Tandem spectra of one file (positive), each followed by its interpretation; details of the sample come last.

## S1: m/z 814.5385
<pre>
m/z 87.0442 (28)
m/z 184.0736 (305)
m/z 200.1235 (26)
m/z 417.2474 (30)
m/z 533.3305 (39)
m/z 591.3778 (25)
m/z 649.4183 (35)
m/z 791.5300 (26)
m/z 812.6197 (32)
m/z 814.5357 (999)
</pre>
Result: Ion formula C45H78NNaO8P+; adduct and structure open. Likely class: Glycerophospholipids. Another ion of the same compound would help confirm this. Retention time: 637 s.
Peaks: m/z 87.0442 C4H7O2+; m/z 649.4183 C35H63NaO7P+; m/z 814.5357 precursor

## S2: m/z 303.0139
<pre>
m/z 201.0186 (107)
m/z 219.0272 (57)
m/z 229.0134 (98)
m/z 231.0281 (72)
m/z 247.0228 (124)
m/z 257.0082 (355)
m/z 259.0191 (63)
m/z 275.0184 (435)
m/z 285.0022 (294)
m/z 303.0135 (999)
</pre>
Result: Putatively Ellagic acid (C14H6O8, [M+H]+): O=c1oc2c(O)c(O)cc3c(=O)oc4c(O)c(O)cc1c4c23. Compound class: Phenylpropanoids and polyketides / Tannins. Retention time: 224 s.
Peaks: m/z 231.0281 C12H7O5+ loss of C2O3; m/z 247.0228 C12H7O6+ loss of C2O2; m/z 275.0184 C13H7O7+ loss of CO; m/z 303.0135 precursor

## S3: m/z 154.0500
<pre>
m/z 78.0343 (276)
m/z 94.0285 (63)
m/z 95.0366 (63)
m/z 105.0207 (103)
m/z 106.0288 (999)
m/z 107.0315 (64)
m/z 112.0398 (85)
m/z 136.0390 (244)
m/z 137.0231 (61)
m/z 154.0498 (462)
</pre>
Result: Likely formula C7H7NO3 ([M+H]+, ion C7H8NO3+). Retention time: 37 s.
Peaks: m/z 78.0343 C5H4N+ loss of C2H4O3; m/z 94.0285 C5H4NO+ loss of C2H4O2; m/z 106.0288 C6H4NO+ loss of CH4O2; m/z 112.0398 C5H6NO2+ loss of C2H2O; m/z 136.0390 C7H6NO2+ loss of H2O; m/z 137.0231 C7H5O3+ loss of NH3; m/z 154.0498 precursor

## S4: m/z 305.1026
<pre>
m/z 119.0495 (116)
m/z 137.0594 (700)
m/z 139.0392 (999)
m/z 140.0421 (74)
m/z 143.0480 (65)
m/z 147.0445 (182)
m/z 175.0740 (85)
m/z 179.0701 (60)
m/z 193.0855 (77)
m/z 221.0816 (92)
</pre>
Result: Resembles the [M+H]+ spectrum of 3`,4,4`,5,7-Pentahydroxyflavan (Oc1cc(O)c2c(c1)OC(c1ccc(O)c(O)c1)CC2O, m/z 291.0863); the precursor differs by +CH2. 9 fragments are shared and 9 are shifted. Ion C16H17O6+, neutral C16H16O6. Suggests one more CH2 (methylated form or homolog). The scaffold is a hypothesis. Retention time: 211 s.
Peaks: m/z 119.0495 C8H7O+; m/z 137.0594 C8H9O2+; m/z 139.0392 C7H7O3+; m/z 147.0445 C9H7O2+; m/z 179.0701 C10H11O3+; m/z 193.0855 C11H13O3+; m/z 221.0816 C12H13O4+ loss of C4H4O2

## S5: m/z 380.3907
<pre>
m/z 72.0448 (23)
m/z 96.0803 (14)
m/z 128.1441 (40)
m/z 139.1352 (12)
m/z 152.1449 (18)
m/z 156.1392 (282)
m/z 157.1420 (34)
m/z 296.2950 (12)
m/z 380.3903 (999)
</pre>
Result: Ion formula C25H50NO+; adduct and structure open. Retention time: 623 s.
Peaks: m/z 72.0448 C3H6NO+; m/z 96.0803 C6H10N+; m/z 128.1441 C8H18N+; m/z 156.1392 C9H18NO+; m/z 296.2950 C19H38NO+ loss of C6H12; m/z 380.3903 precursor

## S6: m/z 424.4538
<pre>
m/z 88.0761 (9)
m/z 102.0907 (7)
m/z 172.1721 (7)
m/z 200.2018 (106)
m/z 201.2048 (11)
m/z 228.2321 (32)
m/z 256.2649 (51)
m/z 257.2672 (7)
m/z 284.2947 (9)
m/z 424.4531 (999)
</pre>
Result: Likely formula C28H57NO ([M+H]+, ion C28H58NO+). Likely class: Fatty Acyls. Retention time: 685 s.
Possible structures for C28H57NO [M+H]+ (probability): N-hexadecyldodecanamide, CCCCCCCCCCCCCCCCNC(=O)CCCCCCCCCCC, p=0.46; N-dodecylhexadecanamide, CCCCCCCCCCCCCCCC(=O)NCCCCCCCCCCCC, p=0.14; N-octadecyldecanamide, CCCCCCCCCCCCCCCCCCNC(=O)CCCCCCCCC, p=0.07; N-octylicosanamide, CCCCCCCCCCCCCCCCCCCC(=O)NCCCCCCCC, p=0.04; N-tetradecyltetradecanamide, CCCCCCCCCCCCCCNC(=O)CCCCCCCCCCCCC, p=0.03; something else, p=0.26
Peaks: m/z 88.0761 C4H10NO+; m/z 102.0907 C5H12NO+; m/z 200.2018 C12H26NO+; m/z 228.2321 C14H30NO+; m/z 256.2649 C16H34NO+; m/z 284.2947 C18H38NO+; m/z 424.4531 precursor

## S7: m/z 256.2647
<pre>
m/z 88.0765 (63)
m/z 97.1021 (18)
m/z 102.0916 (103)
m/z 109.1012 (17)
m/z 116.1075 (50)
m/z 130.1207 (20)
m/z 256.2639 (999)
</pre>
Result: C16H33NO, [M+H]+: Palmitamide or an isomer (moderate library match). CCCCCCCCCCCCCCCC(N)=O The spectrum does not place double bonds or branches. Compound class: Fatty Acyls. Retention time: 500 s.
Peaks: m/z 88.0765 C4H10NO+; m/z 97.1021 C7H13+; m/z 102.0916 C5H12NO+; m/z 109.1012 C8H13+; m/z 116.1075 C6H14NO+; m/z 256.2639 precursor

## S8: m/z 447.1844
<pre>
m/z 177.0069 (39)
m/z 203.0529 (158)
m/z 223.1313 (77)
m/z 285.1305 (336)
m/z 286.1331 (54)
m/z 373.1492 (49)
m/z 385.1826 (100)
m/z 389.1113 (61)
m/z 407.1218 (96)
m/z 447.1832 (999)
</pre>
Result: Likely formula C18H32O11 ([M+Na]+, ion C18H32NaO11+). Retention time: 198 s.
Peaks: m/z 203.0529 C6H12NaO6+; m/z 223.1313 C11H20NaO3+; m/z 285.1305 C12H22NaO6+; m/z 385.1826 C17H30NaO8+ loss of CH2O3; m/z 447.1832 precursor

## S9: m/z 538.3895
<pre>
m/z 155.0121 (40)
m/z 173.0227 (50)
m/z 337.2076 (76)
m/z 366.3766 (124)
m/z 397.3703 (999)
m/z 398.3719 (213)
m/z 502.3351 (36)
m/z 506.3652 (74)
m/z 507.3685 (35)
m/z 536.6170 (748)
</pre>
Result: lysophosphatidylethanolamine; LPE 22:0; C27H56NO7P; [M+H]+. Retention time: 535 s.
Peaks: m/z 397.3703 C25H49O3+

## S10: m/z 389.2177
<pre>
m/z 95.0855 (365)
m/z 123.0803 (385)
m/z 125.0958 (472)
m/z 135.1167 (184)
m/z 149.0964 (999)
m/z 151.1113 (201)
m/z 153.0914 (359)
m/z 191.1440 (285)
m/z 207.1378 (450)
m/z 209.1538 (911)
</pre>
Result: Likely formula C19H32O8 ([M+H]+, ion C19H33O8+). Likely class: Fatty Acyls. Retention time: 192 s.
Peaks: m/z 95.0855 C7H11+; m/z 123.0803 C8H11O+; m/z 125.0958 C8H13O+; m/z 135.1167 C10H15+; m/z 149.0964 C10H13O+; m/z 151.1113 C10H15O+; m/z 153.0914 C9H13O2+; m/z 191.1440 C13H19O+; m/z 207.1378 C13H19O2+; m/z 209.1538 C13H21O2+

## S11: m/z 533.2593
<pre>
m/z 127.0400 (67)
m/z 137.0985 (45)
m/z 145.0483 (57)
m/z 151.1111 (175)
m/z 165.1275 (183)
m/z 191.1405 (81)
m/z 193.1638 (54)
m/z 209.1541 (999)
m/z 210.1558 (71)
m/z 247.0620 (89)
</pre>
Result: Likely formula C25H40O12 ([M+H]+, ion C25H41O12+). Likely class: Fatty Acyls. Retention time: 223 s.
Peaks: m/z 127.0400 C6H7O3+; m/z 151.1111 C10H15O+; m/z 165.1275 C11H17O+; m/z 209.1541 C13H21O2+; m/z 247.0620 C13H11O5+

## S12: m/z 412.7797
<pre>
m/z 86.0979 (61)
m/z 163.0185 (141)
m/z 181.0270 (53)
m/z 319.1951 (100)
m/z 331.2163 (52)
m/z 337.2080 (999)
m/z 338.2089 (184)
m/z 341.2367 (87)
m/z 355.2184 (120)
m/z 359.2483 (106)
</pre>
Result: Unknown. Retention time: 502 s.

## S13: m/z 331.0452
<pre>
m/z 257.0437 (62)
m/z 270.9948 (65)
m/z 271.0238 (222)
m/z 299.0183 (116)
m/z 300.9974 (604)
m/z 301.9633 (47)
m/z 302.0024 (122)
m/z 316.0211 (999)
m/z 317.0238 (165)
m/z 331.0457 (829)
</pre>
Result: Likely formula C16H10O8 ([M+H]+, ion C16H11O8+). Retention time: 270 s.
Possible structures for C16H10O8 [M+H]+ (probability): COc1cc(=O)c2oc(O)c3c(OC)cc(=O)c4oc(O)c1c2c34, p=0.07; 3,4'-Di-O-methylellagic acid, COc1cc2c(=O)oc3c(OC)c(O)cc4c(=O)oc(c1O)c2c34, p=0.05; COc1c(O)cc2c(=O)oc3c(OC)c(O)cc4c(=O)oc1c2c34, p=0.04; COc1c(O)cc2oc3cc(O)c(OC)c4c(=O)oc(=O)c1c2c34, p=0.03; something else, p=0.81
Peaks: m/z 257.0437 C14H9O5+ loss of C2H2O3; m/z 316.0211 C15H8O8+•; m/z 331.0457 precursor

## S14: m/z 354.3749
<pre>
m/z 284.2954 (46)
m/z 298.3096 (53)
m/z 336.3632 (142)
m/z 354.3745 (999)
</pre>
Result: Likely formula C23H47NO ([M+H]+, ion C23H48NO+). Retention time: 659 s.
Peaks: m/z 284.2954 C18H38NO+ loss of C5H10; m/z 298.3096 C19H40NO+ loss of C4H8; m/z 336.3632 C23H46N+ loss of H2O; m/z 354.3745 precursor

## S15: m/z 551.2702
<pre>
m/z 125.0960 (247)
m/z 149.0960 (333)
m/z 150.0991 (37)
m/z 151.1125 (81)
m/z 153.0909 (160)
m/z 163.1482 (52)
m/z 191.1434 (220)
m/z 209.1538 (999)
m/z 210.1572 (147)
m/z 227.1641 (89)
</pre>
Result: Ion formula C25H43O13+; adduct and structure open. Retention time: 185 s.
Peaks: m/z 125.0960 C8H13O+; m/z 149.0960 C10H13O+; m/z 151.1125 C10H15O+; m/z 153.0909 C9H13O2+; m/z 163.1482 C12H19+; m/z 191.1434 C13H19O+; m/z 209.1538 C13H21O2+; m/z 227.1641 C13H23O3+

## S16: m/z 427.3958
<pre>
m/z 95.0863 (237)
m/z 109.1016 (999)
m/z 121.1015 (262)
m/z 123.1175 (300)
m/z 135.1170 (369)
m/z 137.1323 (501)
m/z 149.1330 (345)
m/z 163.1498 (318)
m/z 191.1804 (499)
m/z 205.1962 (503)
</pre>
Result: Likely formula C30H50O ([M+H]+, ion C30H51O+). Likely class: Prenol lipids. Retention time: 537 s.
Peaks: m/z 95.0863 C7H11+; m/z 109.1016 C8H13+; m/z 121.1015 C9H13+; m/z 123.1175 C9H15+; m/z 135.1170 C10H15+; m/z 137.1323 C10H17+; m/z 149.1330 C11H17+; m/z 191.1804 C14H23+; m/z 205.1962 C15H25+

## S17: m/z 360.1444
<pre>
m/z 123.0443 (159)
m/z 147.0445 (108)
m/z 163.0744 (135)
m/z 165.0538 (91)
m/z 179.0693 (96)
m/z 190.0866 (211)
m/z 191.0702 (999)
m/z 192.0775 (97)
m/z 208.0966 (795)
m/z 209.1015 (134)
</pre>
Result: Likely formula C19H21NO6 ([M+H]+, ion C19H22NO6+). Likely class: Flavonoids. Retention time: 175 s.
Possible structures for C19H21NO6 [M+H]+ (probability): Oc1ccc(C2Oc3cc(O)c(C4CCCN4)c(O)c3CC2O)cc1O (in silico), p=0.12; Oc1ccc(C2Oc3c(c(O)cc(O)c3C3CCCN3)CC2O)cc1O (in silico), p=0.03; something else, p=0.85
Peaks: m/z 123.0443 C7H7O2+; m/z 147.0445 C9H7O2+; m/z 163.0744 C10H11O2+; m/z 165.0538 C9H9O3+; m/z 179.0693 C10H11O3+; m/z 190.0866 C11H12NO2+; m/z 191.0702 C11H11O3+; m/z 208.0966 C11H14NO3+

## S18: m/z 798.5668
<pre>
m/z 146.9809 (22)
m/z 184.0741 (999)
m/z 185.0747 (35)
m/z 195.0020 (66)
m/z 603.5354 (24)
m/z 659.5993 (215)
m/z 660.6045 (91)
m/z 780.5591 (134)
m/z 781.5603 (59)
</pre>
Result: Lipid PC 36:4;O (C44H80NO9P, [M+H]+); chains and positions are not fixed. Retention time: 556 s.
Peaks: m/z 184.0741 C5H15NO4P+; m/z 659.5993 C43H79O4+; m/z 780.5591 C44H79NO8P+ loss of H2O

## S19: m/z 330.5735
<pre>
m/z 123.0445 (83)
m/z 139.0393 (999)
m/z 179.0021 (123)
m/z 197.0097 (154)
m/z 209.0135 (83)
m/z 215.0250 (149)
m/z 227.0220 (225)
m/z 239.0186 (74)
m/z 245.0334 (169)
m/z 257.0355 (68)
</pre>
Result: No annotation. Retention time: 110 s.

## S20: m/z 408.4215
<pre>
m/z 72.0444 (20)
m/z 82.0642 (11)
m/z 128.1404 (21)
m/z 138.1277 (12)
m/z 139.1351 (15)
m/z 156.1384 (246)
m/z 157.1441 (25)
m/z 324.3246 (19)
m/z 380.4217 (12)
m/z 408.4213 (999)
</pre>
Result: Likely formula C27H53NO ([M+H]+, ion C27H54NO+). Retention time: 663 s.
Peaks: m/z 72.0444 C3H6NO+; m/z 82.0642 C5H8N+; m/z 138.1277 C9H16N+; m/z 156.1384 C9H18NO+; m/z 324.3246 C21H42NO+ loss of C6H12; m/z 408.4213 precursor

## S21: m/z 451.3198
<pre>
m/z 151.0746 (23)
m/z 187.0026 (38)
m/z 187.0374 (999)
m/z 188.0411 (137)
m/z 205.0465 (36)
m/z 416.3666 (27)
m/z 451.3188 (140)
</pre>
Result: Ion formula C28H44NaO3+; adduct and structure open. Likely class: Prenol lipids. Another ion of the same compound would help confirm this. Retention time: 619 s.
Peaks: m/z 187.0374 C9H8NaO3+; m/z 451.3188 precursor

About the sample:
Source given for the study: food metagenome
Acquired on: maXis
Study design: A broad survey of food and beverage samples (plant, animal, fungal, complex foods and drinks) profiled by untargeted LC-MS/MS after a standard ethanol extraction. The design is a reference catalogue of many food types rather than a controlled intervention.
Setting: solid material, frozen
Extract: ethanol-water (19:1)
Method: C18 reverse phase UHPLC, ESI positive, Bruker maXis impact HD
Food category: food_source_plant
Material: Pecans
Study: GFOP - Food - Beverage - Data set 1
